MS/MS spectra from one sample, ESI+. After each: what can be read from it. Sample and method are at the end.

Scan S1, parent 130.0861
strong (>30%): 130.0865 [C6H12NO2+ (precursor)]
medium (5-30%): 84.0805 [C5H10N+ loss of CH2O2]
weak (<5%): 84.0428 [C4H6NO+ loss of C2H6O] 85.0656 [C5H9O+ loss of CH3NO] 86.0731 86.0956 [C5H12N+ loss of CO2] 87.0831 88.0780 110.9738 111.0069 112.0088 114.0900 114.1264 121.0087
Assignment: Ion C6H12NO2+, likely [M+H]+ of C6H11NO2; structure open. (p = 0.90). Observed at 0.3 min.
Structure candidates for C6H11NO2 [M+H]+, most likely first: 0.19 Pipecolic acid, O=C(O)C1CCCCN1; 0.05 N-Methyl-L-proline, CN1CCCC1C(=O)O; 0.03 cycloleucine, NC1(C(=O)O)CCCC1; 0.73 none of these

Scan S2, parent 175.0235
strong (>30%): 129.0174 [C5H5O4+ loss of CH2O2]
medium (5-30%): 86.0853 87.0099 87.0449 [C4H7O2+ loss of C2O4] 98.9831 106.9971 [C2H3O5+ loss of C4H4O] 116.0042 128.9829 [C4HO5+ loss of C2H6O] 130.0973 139.0050 147.0294 [C5H7O5+ loss of CO] 156.0623 157.0098 158.0032
Assignment: Ion C6H7O6+, likely [M+H]+ of C6H6O6; structure open. (p = 0.91). Observed at 0.4 min.
Structure candidates for C6H6O6 [M+H]+, most likely first: 0.12 7,8-dihydroxy-2,5-dioxabicyclo[2.2.2]octane-3,6-dione, O=C1OC2C(=O)OC1C(O)C2O; 0.04 (4-hydroxy-2,6-dioxooxan-4-yl) formate, O=COC1(O)CC(=O)OC(=O)C1; 0.03 2,5-dioxohexanedioic acid, O=C(O)C(=O)CCC(=O)C(=O)O; 0.03 Aconitic acid, O=C(O)C=C(CC(=O)O)C(=O)O; 0.78 none of these

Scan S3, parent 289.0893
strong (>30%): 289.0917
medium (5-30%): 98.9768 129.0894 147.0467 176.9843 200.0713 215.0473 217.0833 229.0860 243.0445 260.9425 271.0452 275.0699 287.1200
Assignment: No annotation. Observed at 1.2 min.

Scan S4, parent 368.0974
strong (>30%): 206.0450 [C10H8NO4+]
medium (5-30%): 178.0485 [C9H8NO3+] 207.0488 368.0986 [C16H18NO9+ (precursor)]
weak (<5%): 127.0375 [C6H7O3+] 132.0441 145.0490 160.0394 179.0539 188.0266 213.0888 249.0680 341.0616 364.0016
Assignment: Ion C16H18NO9+, likely [M+H]+ of C16H17NO9; structure open. (p = 0.96). Observed at 1.3 min.
Structure candidates for C16H17NO9 [M+H]+, most likely first: 0.16 Xanthurenate-8-O-glucoside, O=C(O)c1cc(O)c2cccc(OC3OC(CO)C(O)C(O)C3O)c2n1; 0.84 none of these

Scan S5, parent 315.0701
strong (>30%): 105.0324 [C7H5O+]
medium (5-30%): 101.0250 123.0457 147.0253 149.0599 [C9H9O2+] 161.0013 194.0329 269.1282 297.0563
weak (<5%): 96.0462 155.1043 165.0454 219.0414 315.0673 [C13H15O9+ (precursor)]
Assignment: The ion is C13H15O9+. Another ion of the same compound would help confirm this. (p = 0.96). Observed at 1.3 min.

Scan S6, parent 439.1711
strong (>30%): 160.0762 [C10H10NO+] 439.1685 [C20H27N2O9+ (precursor)]
medium (5-30%): 148.0759 [C9H10NO+] 191.1176 [C11H15N2O+] 395.1841 [C19H27N2O7+ loss of CO2] 437.1627
weak (<5%): 132.0843 147.0427 [C9H7O2+] 161.0794 202.0875 [C12H12NO2+] 203.0254 203.0933 284.1096 408.1261 [C19H22NO9+ loss of CH5N]
Assignment: Ion C20H27N2O9+, likely [M+H]+ of C20H26N2O9; structure open. (p = 0.91). Observed at 1.3 min.
Structure candidates for C20H26N2O9 [M+H]+, most likely first: 0.18 CNCCc1c[nH]c2ccc(OC3OC(COC(=O)CC(=O)O)C(O)C(O)C3O)cc12 (in silico); 0.82 none of these

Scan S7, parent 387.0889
strong (>30%): 177.0540 [C10H9O3+] 387.0888 [C16H19O11+ (precursor)]
medium (5-30%): 105.0318 117.0333 [C8H5O+] 145.0289 [C9H5O2+] 178.0548
weak (<5%): 149.0600 159.1257 190.1298 245.0631 321.0450 343.0879 385.0686 385.1113
Assignment: Ion C16H19O11+, likely [M+H]+ of C16H18O11; structure open. (p = 0.93). Observed at 1.4 min.
Structure candidates for C16H18O11 [M+H]+, most likely first: 0.30 O-Feruloylgalactaric acid, COc1cc(C=CC(=O)OC(C(=O)O)C(O)C(O)C(O)C(=O)O)ccc1O; 0.70 none of these

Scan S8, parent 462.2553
strong (>30%): 283.1747 [C12H27O7+] 462.2536 [C18H40NO12+ (precursor)]
medium (5-30%): 89.0589 [C4H9O2+] 133.0861 [C6H13O3+]
weak (<5%): 134.0935 145.0273 153.0469 234.1268 239.1492 269.0320 284.1783 305.1516 381.1707 460.1698
Assignment: Ion C18H40NO12+, likely [M+NH4]+ of C18H36O12; structure open. (p = 0.94). Observed at 1.5 min.
Structure candidates for C18H36O12 [M+NH4]+, most likely first: 0.20 OCCOCCOCCOCCOCCOCCOC1OC(CO)C(O)C(O)C1O (in silico); 0.80 none of these

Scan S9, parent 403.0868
strong (>30%): 85.0275 [C4H5O2+] 127.0388 [C6H7O3+] 145.0288 [C9H5O2+] 145.0487 [C6H9O4+] 159.0273 [C6H7O5+] 177.0529 [C10H9O3+] 239.1281
medium (5-30%): 97.0286 [C5H5O2+] 105.0176 [C3H5O4+] 109.0292 [C6H5O2+] 128.0437 149.0580 221.1171 231.0520
Assignment: Ion C16H19O12+, likely [M+H]+ of C16H18O12; structure open. (p = 0.91). Observed at 1.6 min.

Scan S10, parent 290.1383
strong (>30%): 202.0870 [C12H12NO2+ loss of C4H8O2] 230.1185 [C14H16NO2+ loss of C2H4O2] 290.1382 [C16H20NO4+ (precursor)]
medium (5-30%): 172.0739 177.1025 200.0700 [C12H10NO2+ loss of C4H10O2] 203.0674 216.1031 [C13H14NO2+ loss of C3H6O2] 232.0908 244.1323 [C15H18NO2+ loss of CH2O2] 260.1309 266.9999 272.1297 [C16H18NO3+ loss of H2O] 285.0090
Assignment: Ion C16H20NO4+, likely [M+H]+ of C16H19NO4; structure open. (p = 0.83). Observed at 1.6 min.

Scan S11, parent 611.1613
strong (>30%): 177.0548 [C10H9O3+] 311.0559 [C17H11O6+] 341.0656 [C18H13O7+] 353.0662 [C19H13O7+] 395.0778 407.0781 [C15H19O13+] 437.0883 [C16H21O14+] 473.1080 [C23H21O11+] 491.1173 [C23H23O12+] 593.1476 [C27H29O15+ loss of H2O] 611.1567 [C27H31O16+ (precursor)]
medium (5-30%): 365.0659 419.0783 [C16H19O13+] 443.0923
Assignment: The ion is C27H31O16+. (p = 1.00). Observed at 1.7 min.

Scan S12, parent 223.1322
strong (>30%): 149.0589 [C9H9O2+ loss of C4H10O] 159.1158 [C12H15+ loss of CH2O2 + H2O] 167.0691 [C9H11O3+ loss of C4H8] 205.1226 [C13H17O2+ loss of H2O] 223.1338 [C13H19O3+ (precursor)]
medium (5-30%): 91.0533 [C7H7+] 95.0861 [C7H11+] 109.1011 [C8H13+] 120.0917 121.0652 [C8H9O+] 123.1158 [C9H15+] 137.0623 159.0781 187.1135
Assignment: The ion is C13H19O3+. (p = 0.96). Observed at 1.9 min.

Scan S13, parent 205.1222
strong (>30%): 159.1173 [C12H15+ loss of CH2O2] 205.1240 [C13H17O2+ (precursor)]
medium (5-30%): 93.0694 [C7H9+] 105.0689 [C8H9+] 107.0794 121.1026 123.0421 131.0846 [C10H11+ loss of C3H6O2] 145.0641 [C10H9O+ loss of C3H8O] 149.0586 [C9H9O2+ loss of C4H8] 158.0731 160.1211 161.1371 187.1096
Assignment: The ion is C13H17O2+. (p = 1.00). Observed at 1.9 min.

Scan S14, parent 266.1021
strong (>30%): 130.0491 [C5H8NO3+]
medium (5-30%): 84.0429 [C4H6NO+] 91.0526 102.0559 [C4H8NO2+] 124.9978 148.0407 148.0568 156.9959 158.0249 185.0484 220.1001 225.0922 236.0968 266.1058
Assignment: Ion C13H16NO5+, likely [M+H]+ of C13H15NO5; structure open. (p = 0.92). Observed at 2.0 min.
Structure candidates for C13H15NO5 [M+H]+, most likely first: 0.21 N-Phenylacetylglutamic acid, O=C(O)CCC(NC(=O)Cc1ccccc1)C(=O)O; 0.79 none of these

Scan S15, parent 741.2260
strong (>30%): 271.0599 [C15H11O5+] 433.1099 [C21H21O10+]
medium (5-30%): 272.0645 434.1199 595.1635 [C27H31O15+] 596.1689 741.2230 [C33H41O19+ (precursor)]
weak (<5%): 108.0450 147.0633 273.0781 348.1412 385.0685 435.1278 561.1077
Assignment: The ion is C33H41O19+. Class: Flavonoids. (p = 1.00). Observed at 2.0 min.
Structure candidates, most likely first: 0.15 Pelargonidin 3-robinobioside-5-glucoside, CC1OC(OCC2OC(Oc3cc4c(OC5OC(CO)C(O)C(O)C5O)cc(O)cc4[o+]c3-c3ccc(O)cc3)C(O)C(O)C2O)C(O)C(O)C1O as [M]+; 0.06 CC1OC(OC2C(Oc3cc(O)c4c(=O)cc(-c5ccc(OC6OC(CO)C(O)C(O)C6O)cc5)oc4c3)OC(CO)C(O)C2O)C(O)C(O)C1O as [M+H]+; 0.03 CC1OC(OCC2OC(Oc3cc4c(O)cc(OC5OC(CO)C(O)C(O)C5O)cc4[o+]c3-c3ccc(O)cc3)C(O)C(O)C2O)C(O)C(O)C1O as [M]+; 0.76 none of these

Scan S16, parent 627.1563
strong (>30%): 303.0496 [C15H11O7+]
medium (5-30%): 145.0486 [C6H9O4+] 304.0544 465.1016 [C21H21O12+] 466.1036
weak (<5%): 85.0294 [C4H5O2+] 115.9680 149.1077 267.0197 301.0698 303.9109 357.0995 381.1519 559.3130
Assignment: Ion C27H31O17+, likely [M+H]+ of C27H30O17; structure open. (p = 0.90). Observed at 2.1 min.
Structure candidates for C27H30O17 [M+H]+, most likely first: 0.41 q-Gal-glu, O=c1c(OC2OC(CO)C(O)C(O)C2O)c(-c2ccc(O)c(O)c2)oc2cc(OC3OC(CO)C(O)C(O)C3O)cc(O)c12; 0.08 Quercetin-3,4'-O-di-beta-glucoside, O=c1c(OC2OC(CO)C(O)C(O)C2O)c(-c2ccc(OC3OC(CO)C(O)C(O)C3O)c(O)c2)oc2cc(O)cc(O)c12; 0.07 Linocinamarin, O=c1c(OC2OC(CO)C(O)C(O)C2O)c(-c2ccc(O)cc2)oc2c(OC3OC(CO)C(O)C(O)C3O)c(O)cc(O)c12; 0.04 Quercetin 3-gentiobioside, O=c1c(OC2OC(COC3OC(CO)C(O)C(O)C3O)C(O)C(O)C2O)c(-c2ccc(O)c(O)c2)oc2cc(O)cc(O)c12; 0.40 none of these

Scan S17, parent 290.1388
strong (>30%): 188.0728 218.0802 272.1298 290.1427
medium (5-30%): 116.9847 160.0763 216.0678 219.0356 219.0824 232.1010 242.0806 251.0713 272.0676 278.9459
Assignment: No annotation. Observed at 2.1 min.

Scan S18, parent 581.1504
strong (>30%): 329.0631 [C17H13O7+] 449.1100 [C21H21O11+] 581.1525 [C26H29O15+ (precursor)]
medium (5-30%): 291.0301 299.0604 [C9H15O11+] 300.0655 325.1052 [C19H17O5+] 339.0891 359.0787 367.0865 [C13H19O12+] 413.0877 [C21H17O9+] 414.0869 431.1078 450.1141
Assignment: The ion is C26H29O15+. (p = 0.98). Observed at 2.1 min.

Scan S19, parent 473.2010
strong (>30%): 207.1371 [C13H19O2+] 225.1486 [C13H21O3+]
medium (5-30%): 85.0283 [C4H5O2+] 105.0191 [C3H5O4+] 123.1166 [C9H15+] 127.0377 [C6H7O3+] 145.0506 [C6H9O4+] 147.1182 149.0946 [C10H13O+] 189.1248 208.1389 226.1467 231.0538 473.1954
Assignment: Ion C22H33O11+, likely [M+H]+ of C22H32O11; structure open. (p = 0.94). Observed at 2.2 min.

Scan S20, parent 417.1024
strong (>30%): 97.0280 [C5H5O2+] 127.0385 [C6H7O3+] 137.0229 [C7H5O3+] 145.0489 [C6H9O4+] 169.0484 [C8H9O4+]
medium (5-30%): 85.0285 [C4H5O2+] 87.0081 [C3H3O3+] 105.0180 [C3H5O4+] 109.0270 [C6H5O2+] 146.0515 159.0314 179.0307 223.0362 231.0483 [C9H11O7+]
Assignment: Ion C17H21O12+, likely [M+H]+ of C17H20O12; structure open. (p = 0.94). Observed at 2.4 min.

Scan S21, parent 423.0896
strong (>30%): 423.0900 [C17H20NaO11+ (precursor)]
medium (5-30%): 379.0982 [C16H20NaO9+ loss of CO2] 380.1050
weak (<5%): 153.0511 [C6H10NaO3+] 173.0044 [C4H6NaO6+] 175.0379 187.0681 188.0663 227.0212 227.0511 [C8H12NaO6+] 242.1165 271.0414 [C9H12NaO8+] 337.0868 [C14H18NaO8+ loss of C3H2O3] 359.0529
Assignment: Ion C17H20NaO11+, likely [M+Na]+ of C17H20O11; structure open. (p = 0.91). Observed at 2.5 min.

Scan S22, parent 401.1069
strong (>30%): 105.0184 [C3H5O4+] 127.0376 [C6H7O3+] 145.0490 [C6H9O4+] 153.0552 [C8H9O3+] 185.1135
medium (5-30%): 85.0285 [C4H5O2+] 97.0271 [C5H5O2+] 109.0288 [C6H5O2+] 121.0290 [C7H5O2+] 129.0185 [C5H5O4+] 146.0515 159.0277 [C6H7O5+] 177.0393 [C6H9O6+] 249.0628
Assignment: Ion C17H21O11+, likely [M+H]+ of C17H20O11; structure open. (p = 0.96). Observed at 2.5 min.
Structure candidates for C17H20O11 [M+H]+, most likely first: 0.18 COC(=O)c1ccccc1OC1OC(COC(=O)CC(=O)O)C(O)C(O)C1O (in silico); 0.82 none of these

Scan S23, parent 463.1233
strong (>30%): 313.0700 [C17H13O6+] 343.0817 [C18H15O7+] 445.1144 [C22H21O10+ loss of H2O] 463.1239 [C22H23O11+ (precursor)]
medium (5-30%): 298.0490 298.1389 314.0762 328.0561 353.1023 [C20H17O6+] 367.0802 [C20H15O7+ loss of C2H8O4] 379.0840 [C21H15O7+ loss of CH8O4] 409.0954 427.1009 [C22H19O9+ loss of 2 H2O] 446.1121
Assignment: The ion is C22H23O11+. Class: Flavonoids. (p = 1.00). Observed at 2.6 min.

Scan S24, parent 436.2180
strong (>30%): 107.0853 [C8H11+] 135.1170 [C10H15+] 153.1282 [C10H17O+]
medium (5-30%): 85.0275 [C4H5O2+] 93.0717 105.0177 [C3H5O4+] 133.1057 145.0444 146.0477 169.1170 231.0536 249.0633 383.1711 [C19H27O8+ loss of 2 H2O + NH3] 401.1809 [C19H29O9+ loss of H2O + NH3]
Assignment: The ion is C19H34NO10+. (p = 0.92). Observed at 2.6 min.

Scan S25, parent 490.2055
strong (>30%): 177.0553 [C10H9O3+] 328.1526 [C19H22NO4+] 490.2068 [C25H32NO9+ (precursor)]
medium (5-30%): 85.0308 121.0651 [C8H9O+] 145.0231 145.0500 [C6H9O4+] 163.1488 [C12H19+] 177.0107 178.0592 227.1662 314.1599 [C15H24NO6+] 329.1575 377.0682
Assignment: Ion C25H32NO9+, likely [M+H]+ of C25H31NO9; structure open. (p = 0.91). Observed at 2.7 min.

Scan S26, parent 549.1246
strong (>30%): 313.0704 [C17H13O6+] 343.0814 [C18H15O7+] 549.1243 [C25H25O14+ (precursor)]
medium (5-30%): 300.0687 314.0779 325.0700 [C18H13O6+] 327.0858 [C18H15O6+] 328.0561 344.0845 367.0775 [C20H15O7+] 373.0934 [C19H17O8+] 409.0896 [C22H17O8+] 469.1097 [C24H21O10+ loss of CH4O4] 513.1093
Assignment: Ion C25H25O14+, likely [M+H]+ of C25H24O14; structure open. (p = 0.97). Observed at 2.8 min.

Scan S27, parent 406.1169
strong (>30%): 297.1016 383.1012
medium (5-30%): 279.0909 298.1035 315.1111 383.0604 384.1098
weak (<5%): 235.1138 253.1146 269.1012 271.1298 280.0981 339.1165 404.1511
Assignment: No confident match or formula. Observed at 3.0 min.

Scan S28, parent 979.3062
strong (>30%): 207.0647 [C11H11O4+]
medium (5-30%): 175.0357 208.0704 303.0806 353.1230 [C17H21O8+] 369.0939 369.1219 413.1353
weak (<5%): 111.0449 [C6H7O2+] 304.0850 347.0740 [C17H15O8+] 370.1288 431.1298 671.1772 [C29H35O18+]
Assignment: Ion C45H55O24+, likely [M+H]+ of C45H54O24; structure open. (p = 0.90). Observed at 3.1 min.

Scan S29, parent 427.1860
strong (>30%): 144.0808 [C10H10N+] 265.1314 [C17H17N2O+]
medium (5-30%): 105.0338 [C7H5O+] 156.0785 186.0903 [C12H12NO+] 266.1348 307.1417 408.1040 425.1651 427.1877 [C23H27N2O6+ (precursor)]
weak (<5%): 145.0865 215.1210 301.1022 380.0060
Assignment: Ion C23H27N2O6+, likely [M+H]+ of C23H26N2O6; structure open. (p = 0.91). Observed at 3.2 min.
Structure candidates for C23H26N2O6 [M+H]+, most likely first: 0.23 O=C(NCCc1cn(C2OC(CO)C(O)C(O)C2O)c2ccccc12)c1ccccc1 (in silico); 0.77 none of these

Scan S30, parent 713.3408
strong (>30%): 713.3416 [C37H45N8O7+ (precursor)]
medium (5-30%): 125.0705 [C6H9N2O+] 159.0925 [C10H11N2+] 212.1384 [C10H18N3O2+] 256.1432 [C15H18N3O+] 284.1390 [C16H18N3O2+] 353.1964 381.1931 500.2696 588.2962 685.3460 [C36H45N8O6+ loss of CO] 686.3492
weak (<5%): 120.0816 [C8H10N+] 376.1425
Assignment: Ion C37H45N8O7+, likely [M+H]+ of C37H44N8O7; structure open. (p = 0.94). Observed at 4.0 min.
Structure candidates for C37H44N8O7 [M+H]+, most likely first: 0.21 CC1NC(=O)CNC(=O)CNC(=O)C(Cc2ccccc2)NC(=O)C(Cc2c[nH]c3ccccc23)NC(=O)C2CCCN2C(=O)C2CCCN2C1=O (in silico); 0.79 none of these

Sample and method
Source: Citrus sinensis
Acquired on: maXis 4G
Preparation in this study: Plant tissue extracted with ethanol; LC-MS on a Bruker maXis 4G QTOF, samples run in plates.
Strain: Parson Brown
Hlb disease rating: 3.5
Health: Sick
Genotype: rootstock: Sour Orange
Material: Leaf
Dataset: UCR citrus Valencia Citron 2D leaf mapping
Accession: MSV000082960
